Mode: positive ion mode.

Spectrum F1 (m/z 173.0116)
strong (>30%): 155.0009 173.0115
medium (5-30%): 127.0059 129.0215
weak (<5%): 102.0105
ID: C6H6ClN2O2+; most likely C6H5ClN2O2 as [M+H]+. No structure assigned. tR 95 s.
Structure candidates for C6H5ClN2O2 [M+H]+, most likely first: O=C(O)C=Cc1nc[nH]c1Cl (in silico), p=0.10; other, p=0.90
Peaks: 173.0115: C6H6ClN2O2+ (precursor); 155.0009: C6H4ClN2O+ loss of H2O; 129.0215: C5H6ClN2+ loss of CO2; 127.0059: C5H4ClN2+ loss of CH2O2; 102.0105: C4H5ClN+ loss of C2HNO2

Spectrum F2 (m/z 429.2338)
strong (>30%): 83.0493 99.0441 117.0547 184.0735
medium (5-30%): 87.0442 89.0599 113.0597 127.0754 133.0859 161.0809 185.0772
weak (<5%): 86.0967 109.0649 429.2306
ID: Ion C18H37O11+; neutral C18H36O11, RDBE 1; structure open. tR 149 s.
Peaks: 429.2306: C18H37O11+ (precursor); 184.0735: C9H12O4+•; 161.0809: C7H13O4+; 133.0859: C6H13O3+; 127.0754: C7H11O2+; 117.0547: C5H9O3+; 113.0597: C6H9O2+; 109.0649: C7H9O+; 99.0441: C5H7O2+; 89.0599: C4H9O2+; 87.0442: C4H7O2+; 83.0493: C5H7O+

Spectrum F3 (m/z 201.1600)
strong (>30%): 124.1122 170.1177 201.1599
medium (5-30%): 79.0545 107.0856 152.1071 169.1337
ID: Ion formula C10H21N2O2+; adduct and structure open. tR 154 s.
Peaks: 201.1599: C10H21N2O2+ (precursor); 170.1177: C9H16NO2+ loss of CH5N; 169.1337: C9H17N2O+ loss of CH4O; 152.1071: C9H14NO+ loss of CH7NO; 124.1122: C8H14N+ loss of C2H7NO2; 107.0856: C8H11+ loss of C2H10N2O2; 79.0545: C6H7+ loss of C4H14N2O2

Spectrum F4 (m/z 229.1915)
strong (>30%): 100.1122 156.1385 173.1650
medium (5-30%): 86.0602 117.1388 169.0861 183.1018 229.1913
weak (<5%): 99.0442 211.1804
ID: Ion formula C12H25N2O2+; adduct and structure open. tR 159 s.
Peaks: 229.1913: C12H25N2O2+ (precursor); 211.1804: C12H23N2O+ loss of H2O; 173.1650: C9H21N2O+ loss of C3H4O; 156.1385: C9H18NO+ loss of C3H7NO; 117.1388: C6H17N2+ loss of C6H8O2; 100.1122: C6H14N+ loss of C6H11NO2; 99.0442: C5H7O2+ loss of C7H18N2; 86.0602: C4H8NO+ loss of C8H17NO

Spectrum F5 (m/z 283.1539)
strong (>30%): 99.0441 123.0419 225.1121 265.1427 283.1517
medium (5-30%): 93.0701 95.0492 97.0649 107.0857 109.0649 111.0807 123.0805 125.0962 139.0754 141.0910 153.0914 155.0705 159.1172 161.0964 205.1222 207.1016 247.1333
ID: Unassigned. tR 169 s.

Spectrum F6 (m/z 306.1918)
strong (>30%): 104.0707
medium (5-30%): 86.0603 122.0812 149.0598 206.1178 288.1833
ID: C14H28NO6+; most likely C14H27NO6 as [M+H]+. No structure assigned. tR 170 s.
Structure candidates for C14H27NO6 [M+H]+, most likely first: 10-[bis(2-hydroxyethyl)amino]oxy-10-oxodecanoic acid, O=C(O)CCCCCCCCC(=O)ON(CCO)CCO, p=0.13; O=C(O)CCCCCCCCC(=O)NC(CO)(CO)CO (in silico), p=0.10; other, p=0.77
Peaks: 206.1178: C12H16NO2+ loss of C2H12O4; 149.0598: C9H9O2+ loss of C5H19NO4; 122.0812: C4H12NO3+ loss of C10H16O3; 104.0707: C4H10NO2+; 86.0603: C4H8NO+

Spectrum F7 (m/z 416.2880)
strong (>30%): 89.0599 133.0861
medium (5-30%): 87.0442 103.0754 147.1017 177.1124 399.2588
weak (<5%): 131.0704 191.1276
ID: C18H42NO9+; most likely C18H38O9 as [M+NH4]+. No structure assigned. Class: Organooxygen compounds. tR 172 s.
Structure candidates for C18H38O9 [M+NH4]+, most likely first: CC(O)COC(C)COCCOCCOCCOCCOCCOCCO (in silico), p=0.13; COCCOCCOCCOCCOCCOCCOCCOCCCO, p=0.05; COCCOCCOCCOCCOCCOCCOCCOCCOC, p=0.05; CC(CO)OCC(C)OCCOCCOCCOCCOCCOCCO (in silico), p=0.03; other, p=0.74
Peaks: 399.2588: C18H39O9+ loss of NH3; 191.1276: C9H19O4+; 177.1124: C8H17O4+; 147.1017: C7H15O3+; 133.0861: C6H13O3+; 131.0704: C6H11O3+; 103.0754: C5H11O2+; 89.0599: C4H9O2+; 87.0442: C4H7O2+

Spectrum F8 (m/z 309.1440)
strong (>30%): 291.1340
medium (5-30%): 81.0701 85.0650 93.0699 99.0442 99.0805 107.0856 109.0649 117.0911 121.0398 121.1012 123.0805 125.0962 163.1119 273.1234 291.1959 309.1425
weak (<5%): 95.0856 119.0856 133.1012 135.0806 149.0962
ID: C15H21N2O5+; most likely C15H20N2O5 as [M+H]+. No structure assigned. tR 194 s.
Peaks: 309.1425: C15H21N2O5+ (precursor); 291.1340: C15H19N2O4+ loss of H2O; 273.1234: C15H17N2O3+ loss of 2 H2O; 163.1119: C11H15O+ loss of C4H6N2O4; 149.0962: C10H13O+ loss of C5H8N2O4; 135.0806: C9H11O+ loss of C6H10N2O4; 133.1012: C10H13+ loss of C5H8N2O5; 125.0962: C8H13O+ loss of C7H8N2O4; 123.0805: C8H11O+ loss of C7H10N2O4; 121.1012: C9H13+ loss of C6H8N2O5; 121.0398: C6H5N2O+ loss of C9H16O4; 119.0856: C9H11+ loss of C6H10N2O5; 117.0911: C6H13O2+ loss of C9H8N2O3; 109.0649: C7H9O+; 107.0856: C8H11+; 99.0805: C6H11O+; 99.0442: C5H7O2+; 95.0856: C7H11+; 93.0699: C7H9+; 85.0650: C5H9O+; 81.0701: C6H9+

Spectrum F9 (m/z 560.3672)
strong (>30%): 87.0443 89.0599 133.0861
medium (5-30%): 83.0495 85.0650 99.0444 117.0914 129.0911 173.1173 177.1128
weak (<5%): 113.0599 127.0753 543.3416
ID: C25H54NO12+; most likely C25H50O12 as [M+NH4]+. No structure assigned. tR 206 s.
Structure candidates for C25H50O12 [M+NH4]+, most likely first: C=CCOCCOCCOCCOCCOCCOCCOCCOCCOCCOCCOCCO, p=0.44; CC(C)(C)OC(=O)CCOCCOCCOCCOCCOCCOCCOCCOCCOCCO, p=0.05; C=C(C)OCCOCCOCCOCCOCCOCCOCCOCCOCCOCCOCCO (in silico), p=0.03; other, p=0.48
Peaks: 177.1128: C8H17O4+; 173.1173: C9H17O3+; 133.0861: C6H13O3+; 129.0911: C7H13O2+; 127.0753: C7H11O2+; 117.0914: C6H13O2+; 113.0599: C6H9O2+; 99.0444: C5H7O2+; 89.0599: C4H9O2+; 87.0443: C4H7O2+; 85.0650: C5H9O+; 83.0495: C5H7O+

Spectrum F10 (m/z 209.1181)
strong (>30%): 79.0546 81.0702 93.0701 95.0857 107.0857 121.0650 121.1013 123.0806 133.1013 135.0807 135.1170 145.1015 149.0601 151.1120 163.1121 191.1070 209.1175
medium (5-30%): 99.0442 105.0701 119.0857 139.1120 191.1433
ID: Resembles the [M+H]+ spectrum of 8-[3-oxo-2-[(E)-pent-2-enyl]cyclopenten-1-yl]octanoic acid (CCC=CCC1=C(CCCCCCCC(=O)O)CCC1=O, m/z 293.2111); the precursor differs by -C6H12. (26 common, 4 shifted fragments) That gives C12H16O3 ([M+H]+). Treat the relationship as a lead only. tR 223 s.
Peaks: 209.1175: C12H17O3+ (precursor); 191.1070: C12H15O2+ loss of H2O; 163.1121: C11H15O+ loss of CH2O2; 149.0601: C9H9O2+ loss of C3H8O; 145.1015: C11H13+ loss of CH2O2 + H2O; 135.1170: C10H15+ loss of C2H2O3; 135.0807: C9H11O+ loss of C3H6O2; 133.1013: C10H13+ loss of C2H4O3; 123.0806: C8H11O+ loss of C4H6O2; 121.1013: C9H13+ loss of C3H4O3; 121.0650: C8H9O+ loss of C4H8O2; 119.0857: C9H11+ loss of C3H6O3; 107.0857: C8H11+ loss of C4H6O3; 105.0701: C8H9+ loss of C4H8O3; 95.0857: C7H11+ loss of C5H6O3; 93.0701: C7H9+ loss of C5H8O3; 81.0702: C6H9+ loss of C6H8O3; 79.0546: C6H7+ loss of C6H10O3

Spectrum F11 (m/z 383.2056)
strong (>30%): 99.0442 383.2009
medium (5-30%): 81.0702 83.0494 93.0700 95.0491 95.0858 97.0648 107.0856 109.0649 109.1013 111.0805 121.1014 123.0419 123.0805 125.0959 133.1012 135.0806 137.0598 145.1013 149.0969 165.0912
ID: Ion formula C20H31O7+; adduct and structure open. This ion alone may not settle the call. tR 232 s.
Peaks: 165.0912: C10H13O2+; 149.0969: C10H13O+; 145.1013: C11H13+; 137.0598: C8H9O2+; 135.0806: C9H11O+; 133.1012: C10H13+; 125.0959: C8H13O+; 123.0805: C8H11O+; 121.1014: C9H13+; 111.0805: C7H11O+; 109.1013: C8H13+; 109.0649: C7H9O+; 107.0856: C8H11+; 99.0442: C5H7O2+; 97.0648: C6H9O+; 95.0858: C7H11+; 95.0491: C6H7O+; 93.0700: C7H9+; 83.0494: C5H7O+; 81.0702: C6H9+

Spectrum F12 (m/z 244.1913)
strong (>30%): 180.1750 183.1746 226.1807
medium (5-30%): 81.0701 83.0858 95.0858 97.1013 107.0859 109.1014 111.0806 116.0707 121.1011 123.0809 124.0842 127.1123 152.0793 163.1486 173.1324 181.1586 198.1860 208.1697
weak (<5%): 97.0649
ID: Formula C13H25NO3, ion [M+H]+. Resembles N-Undecanoylglycine (CCCCCCCCCCC(=O)NCC(=O)O) but not peak for peak; possibly an isomer. Chain, branch and double-bond positions are not determined. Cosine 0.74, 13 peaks. tR 245 s.
Peaks: 226.1807: C13H24NO2+ loss of H2O; 198.1860: C12H24NO+ loss of CH2O2; 181.1586: C12H21O+ loss of CH5NO2; 180.1750: C12H22N+ loss of CH2O2 + H2O; 173.1324: C13H17+ loss of H9NO3; 163.1486: C12H19+ loss of CH7NO3; 121.1011: C9H13+ loss of C4H13NO3; 111.0806: C7H11O+ loss of C6H15NO2; 107.0859: C8H11+ loss of C5H15NO3; 97.1013: C7H13+ loss of C6H13NO3; 95.0858: C7H11+ loss of C6H15NO3; 83.0858: C6H11+ loss of C7H15NO3; 81.0701: C6H9+ loss of C7H17NO3

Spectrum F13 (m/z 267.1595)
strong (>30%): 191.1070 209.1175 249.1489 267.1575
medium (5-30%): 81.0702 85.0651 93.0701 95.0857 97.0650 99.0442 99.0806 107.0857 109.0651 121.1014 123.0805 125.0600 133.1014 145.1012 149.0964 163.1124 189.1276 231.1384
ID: Unknown. tR 257 s.

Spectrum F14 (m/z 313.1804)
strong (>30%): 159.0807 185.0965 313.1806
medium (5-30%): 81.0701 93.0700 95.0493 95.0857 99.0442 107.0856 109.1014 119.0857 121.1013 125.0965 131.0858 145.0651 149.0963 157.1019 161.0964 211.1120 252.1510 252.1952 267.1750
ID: Ion formula C20H25O3+; adduct and structure open. tR 262 s.
Peaks: 313.1806: C20H25O3+ (precursor); 267.1750: C19H23O+ loss of CH2O2; 211.1120: C15H15O+ loss of C5H10O2; 185.0965: C13H13O+ loss of C7H12O2; 161.0964: C11H13O+ loss of C9H12O2; 159.0807: C11H11O+ loss of C9H14O2; 157.1019: C12H13+ loss of C8H12O3; 149.0963: C10H13O+ loss of C10H12O2; 145.0651: C10H9O+ loss of C10H16O2; 131.0858: C10H11+ loss of C10H14O3; 125.0965: C8H13O+ loss of C12H12O2; 121.1013: C9H13+ loss of C11H12O3; 119.0857: C9H11+ loss of C11H14O3; 109.1014: C8H13+; 107.0856: C8H11+; 99.0442: C5H7O2+; 95.0857: C7H11+; 95.0493: C6H7O+; 93.0700: C7H9+; 81.0701: C6H9+

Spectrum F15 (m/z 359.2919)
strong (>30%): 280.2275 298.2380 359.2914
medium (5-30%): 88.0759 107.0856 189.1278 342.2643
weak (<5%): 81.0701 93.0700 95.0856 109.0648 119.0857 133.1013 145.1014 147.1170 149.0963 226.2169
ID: C19H39N2O4+; most likely C19H38N2O4 as [M+H]+. No structure assigned. tR 267 s.
Peaks: 359.2914: C19H39N2O4+ (precursor); 342.2643: C19H36NO4+ loss of NH3; 298.2380: C17H32NO3+ loss of C2H7NO; 280.2275: C17H30NO2+ loss of C2H9NO2; 226.2169: C14H28NO+ loss of C5H11NO3; 189.1278: C13H17O+ loss of C6H22N2O3; 149.0963: C10H13O+; 147.1170: C11H15+; 145.1014: C11H13+; 133.1013: C10H13+; 119.0857: C9H11+; 109.0648: C7H9O+; 107.0856: C8H11+; 95.0856: C7H11+; 93.0700: C7H9+; 88.0759: C4H10NO+; 81.0701: C6H9+

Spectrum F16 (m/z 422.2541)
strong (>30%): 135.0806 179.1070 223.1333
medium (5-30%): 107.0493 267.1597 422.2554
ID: C23H36NO6+; most likely C23H32O6 as [M+NH4]+. No structure assigned. tR 268 s.
Structure candidates for C23H32O6 [M+NH4]+, most likely first: CC(C)(c1ccc(OCCOCCO)cc1)c1ccc(OCCOCCO)cc1, p=0.18; CC(C)(c1ccc(OCCO)cc1)c1ccc(OCCOCCOCCO)cc1 (in silico), p=0.18; other, p=0.64
Peaks: 422.2554: C23H36NO6+ (precursor); 267.1597: C15H23O4+ loss of C8H13NO2; 223.1333: C13H19O3+ loss of C10H17NO3; 179.1070: C11H15O2+; 135.0806: C9H11O+; 107.0493: C7H7O+

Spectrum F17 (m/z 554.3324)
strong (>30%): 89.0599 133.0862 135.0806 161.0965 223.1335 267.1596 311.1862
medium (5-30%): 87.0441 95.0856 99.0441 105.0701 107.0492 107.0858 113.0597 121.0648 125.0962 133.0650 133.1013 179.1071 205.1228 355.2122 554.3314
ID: C29H48NO9+; most likely C29H44O9 as [M+NH4]+. No structure assigned. Class: Benzene and substituted derivatives. tR 276 s.
Structure candidates for C29H44O9 [M+NH4]+, most likely first: CC(C)(c1ccc(OCCOCCOCCO)cc1)c1ccc(OCCOCCOCCOCCO)cc1 (in silico), p=0.16; CC(C)(c1ccc(OCCOCCOCCO)cc1)c1ccc(OCCOCCOCCO)c(CCO)c1, p=0.06; other, p=0.78
Peaks: 554.3314: C29H48NO9+ (precursor); 355.2122: C19H31O6+ loss of C10H17NO3; 311.1862: C17H27O5+; 267.1596: C15H23O4+; 223.1335: C13H19O3+; 205.1228: C13H17O2+; 179.1071: C11H15O2+; 161.0965: C11H13O+; 135.0806: C9H11O+; 133.1013: C10H13+; 133.0862: C6H13O3+; 133.0650: C9H9O+; 125.0962: C8H13O+; 121.0648: C8H9O+; 113.0597: C6H9O2+; 107.0858: C8H11+; 107.0492: C7H7O+; 105.0701: C8H9+; 99.0441: C5H7O2+; 95.0856: C7H11+; 89.0599: C4H9O2+; 87.0441: C4H7O2+

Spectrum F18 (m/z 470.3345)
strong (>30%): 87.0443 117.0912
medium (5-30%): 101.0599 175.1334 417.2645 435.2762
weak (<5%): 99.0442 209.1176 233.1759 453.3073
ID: C22H48NO9+; most likely C22H44O9 as [M+NH4]+. No structure assigned. tR 278 s.
Peaks: 453.3073: C22H45O9+ loss of NH3; 233.1759: C12H25O4+; 209.1176: C12H17O3+; 175.1334: C9H19O3+; 117.0912: C6H13O2+; 101.0599: C5H9O2+; 99.0442: C5H7O2+; 87.0443: C4H7O2+

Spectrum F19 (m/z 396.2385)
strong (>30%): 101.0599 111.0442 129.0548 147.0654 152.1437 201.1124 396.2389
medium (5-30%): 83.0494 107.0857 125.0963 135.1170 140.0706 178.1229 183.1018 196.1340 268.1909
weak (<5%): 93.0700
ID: Level 4: C21H34NO6+. tR 286 s.
Peaks: 396.2389: C21H34NO6+ (precursor); 268.1909: C15H26NO3+ loss of C6H8O3; 201.1124: C10H17O4+ loss of C11H17NO2; 196.1340: C11H18NO2+; 183.1018: C10H15O3+; 178.1229: C11H16NO+; 152.1437: C10H18N+; 147.0654: C6H11O4+; 140.0706: C7H10NO2+; 135.1170: C10H15+; 129.0548: C6H9O3+; 125.0963: C8H13O+; 111.0442: C6H7O2+; 107.0857: C8H11+; 101.0599: C5H9O2+; 93.0700: C7H9+; 83.0494: C5H7O+

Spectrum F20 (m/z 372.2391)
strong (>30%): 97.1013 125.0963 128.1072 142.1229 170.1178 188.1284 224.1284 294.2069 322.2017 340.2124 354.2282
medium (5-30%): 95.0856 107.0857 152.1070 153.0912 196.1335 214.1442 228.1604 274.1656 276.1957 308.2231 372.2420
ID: C19H34NO6+; most likely C19H33NO6 as [M+H]+. No structure assigned. tR 288 s.
Peaks: 372.2420: C19H34NO6+ (precursor); 354.2282: C19H32NO5+ loss of H2O; 340.2124: C18H30NO5+ loss of CH4O; 322.2017: C18H28NO4+ loss of CH6O2; 308.2231: C18H30NO3+ loss of CH2O2 + H2O; 294.2069: C17H28NO3+ loss of C2H6O3; 276.1957: C17H26NO2+ loss of C2H8O4; 274.1656: C13H24NO5+ loss of C6H10O; 228.1604: C12H22NO3+ loss of C7H12O3; 224.1284: C12H18NO3+ loss of C7H16O3; 214.1442: C11H20NO3+ loss of C8H14O3; 196.1335: C11H18NO2+ loss of C8H16O4; 188.1284: C9H18NO3+ loss of C10H16O3; 170.1178: C9H16NO2+; 153.0912: C9H13O2+; 152.1070: C9H14NO+; 142.1229: C8H16NO+; 128.1072: C7H14NO+; 125.0963: C8H13O+; 107.0857: C8H11+; 97.1013: C7H13+; 95.0856: C7H11+

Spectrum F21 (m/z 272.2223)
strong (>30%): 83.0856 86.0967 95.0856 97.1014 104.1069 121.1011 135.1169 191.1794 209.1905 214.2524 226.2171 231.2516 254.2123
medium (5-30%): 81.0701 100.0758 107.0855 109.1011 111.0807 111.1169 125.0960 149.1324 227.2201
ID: Ion formula C15H30NO3+; adduct and structure open. tR 311 s.
Peaks: 254.2123: C15H28NO2+ loss of H2O; 226.2171: C14H28NO+ loss of CH2O2; 209.1905: C14H25O+ loss of CH5NO2; 191.1794: C14H23+ loss of CH7NO3; 149.1324: C11H17+ loss of C4H13NO3; 135.1169: C10H15+ loss of C5H15NO3; 125.0960: C8H13O+ loss of C7H17NO2; 121.1011: C9H13+ loss of C6H17NO3; 111.1169: C8H15+ loss of C7H15NO3; 111.0807: C7H11O+ loss of C8H19NO2; 109.1011: C8H13+ loss of C7H17NO3; 107.0855: C8H11+ loss of C7H19NO3; 104.1069: C5H14NO+ loss of C10H16O2; 100.0758: C5H10NO+ loss of C10H20O2; 97.1014: C7H13+ loss of C8H17NO3; 95.0856: C7H11+ loss of C8H19NO3; 86.0967: C5H12N+ loss of C10H18O3; 83.0856: C6H11+ loss of C9H19NO3; 81.0701: C6H9+ loss of C9H21NO3

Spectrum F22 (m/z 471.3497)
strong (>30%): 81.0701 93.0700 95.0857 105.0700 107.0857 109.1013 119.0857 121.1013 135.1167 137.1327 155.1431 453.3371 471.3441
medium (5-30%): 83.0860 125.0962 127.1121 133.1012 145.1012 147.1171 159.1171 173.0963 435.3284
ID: Not annotated. tR 336 s.

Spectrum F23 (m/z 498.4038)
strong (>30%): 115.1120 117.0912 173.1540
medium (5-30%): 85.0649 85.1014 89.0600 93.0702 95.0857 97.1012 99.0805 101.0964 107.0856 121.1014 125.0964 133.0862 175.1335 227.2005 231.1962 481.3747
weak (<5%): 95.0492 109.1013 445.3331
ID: C25H56NO8+; most likely C25H52O8 as [M+NH4]+. No structure assigned. Class: Organooxygen compounds. tR 357 s.
Structure candidates for C25H52O8 [M+NH4]+, most likely first: CCCCOCC(C)OCC(C)OCC(C)OCC(C)OCC(C)OCC(C)OCC(C)O, p=0.30; CC(C)COC(C)COC(C)COC(C)COC(C)COC(C)COC(C)COC(C)CO, p=0.05; CCCCOC(C)COC(C)COC(C)COC(C)COC(C)COC(C)COC(C)CO, p=0.04; other, p=0.61
Peaks: 481.3747: C25H53O8+ loss of NH3; 231.1962: C13H27O3+; 227.2005: C14H27O2+; 175.1335: C9H19O3+; 173.1540: C10H21O2+; 133.0862: C6H13O3+; 125.0964: C8H13O+; 121.1014: C9H13+; 117.0912: C6H13O2+; 115.1120: C7H15O+; 109.1013: C8H13+; 107.0856: C8H11+; 101.0964: C6H13O+; 99.0805: C6H11O+; 97.1012: C7H13+; 95.0857: C7H11+; 95.0492: C6H7O+; 93.0702: C7H9+; 89.0600: C4H9O2+; 85.1014: C6H13+; 85.0649: C5H9O+

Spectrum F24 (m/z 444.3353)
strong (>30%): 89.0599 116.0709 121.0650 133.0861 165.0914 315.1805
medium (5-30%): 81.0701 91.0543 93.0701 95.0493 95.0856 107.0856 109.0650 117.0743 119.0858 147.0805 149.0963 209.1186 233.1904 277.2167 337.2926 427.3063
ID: Ion formula C24H46NO6+; adduct and structure open. tR 363 s.
Peaks: 427.3063: C24H43O6+ loss of NH3; 315.1805: C16H27O6+ loss of C8H19N; 233.1904: C16H25O+; 165.0914: C10H13O2+; 149.0963: C10H13O+; 147.0805: C10H11O+; 121.0650: C8H9O+; 119.0858: C9H11+; 109.0650: C7H9O+; 107.0856: C8H11+; 95.0856: C7H11+; 95.0493: C6H7O+; 93.0701: C7H9+; 91.0543: C7H7+; 81.0701: C6H9+

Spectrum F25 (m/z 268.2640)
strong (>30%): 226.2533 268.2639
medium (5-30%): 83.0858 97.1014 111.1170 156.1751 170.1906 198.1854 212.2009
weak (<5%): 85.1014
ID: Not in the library, but it fragments like a known compound (CCCC1CCC2C(CCC(O)C2C)N1) offset by +56.0626 = +C4H8. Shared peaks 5, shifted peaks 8. Likely C17H33NO, observed as [M+H]+. tR 411 s.
Peaks: 268.2639: C17H34NO+ (precursor); 226.2533: C15H32N+ loss of C2H2O; 212.2009: C13H26NO+ loss of C4H8; 198.1854: C12H24NO+ loss of C5H10; 170.1906: C11H24N+ loss of C6H10O; 156.1751: C10H22N+ loss of C7H12O; 111.1170: C8H15+ loss of C9H19NO; 97.1014: C7H13+ loss of C10H21NO; 85.1014: C6H13+ loss of C11H21NO; 83.0858: C6H11+ loss of C11H23NO

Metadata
Study organism: Homo sapiens
Acquired on: Q Exactive
Preparation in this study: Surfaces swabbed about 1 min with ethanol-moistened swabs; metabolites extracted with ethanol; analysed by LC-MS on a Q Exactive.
Extract: ethanol
Material: surface swab
Setting: house
Data set: Homechem LCMS data
